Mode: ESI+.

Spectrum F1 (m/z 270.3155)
strong (>30%): 270.315 [precursor] 186.221 [C12H28N+ (loss of C6H12)]
weak (<5%): 187.225 85.102 102.124 184.206 [C12H26N+ (loss of C6H14)]
Which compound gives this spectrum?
Ion formula C18H40N+; adduct and structure open. (p = 1.00). Elutes at 6.2 min.

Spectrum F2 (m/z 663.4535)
strong (>30%): 495.268 551.329 [C34H48O4P+ (loss of C8H16)] 496.271
medium (5-30%): 552.332 [C34H49O4P+•] 439.207 607.389 [C38H56O4P+ (loss of C4H8)] 663.450 [precursor] 440.204 608.393 [C38H57O4P+•] 553.330 383.138 [C22H24O4P+] 384.150
weak (<5%): 559.519 441.210 497.274
Best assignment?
[M+H]+ of Tris(2,4-di-tert-butylphenyl)phosphate (C42H63O4P); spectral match. c1cc(C(C)(C)C)cc(C(C)(C)C)c1OP(=O)(Oc1ccc(C(C)(C)C)cc1C(C)(C)C)Oc1ccc(C(C)(C)C)cc1C(C)(C)C. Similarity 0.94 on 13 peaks. Elutes at 11.4 min.

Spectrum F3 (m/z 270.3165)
strong (>30%): 270.316 [precursor] 186.221 [C12H28N+ (loss of C6H12)]
medium (5-30%): 254.248 187.223
weak (<5%): 102.128 [C6H16N+ (loss of C12H24)] 256.267
Which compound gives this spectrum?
Ion formula C18H40N+; adduct and structure open. (p = 0.97). Elutes at 12.2 min.

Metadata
Acquired on: maXis
Run type: blank
Method: C18 UHPLC maXis positive
Project: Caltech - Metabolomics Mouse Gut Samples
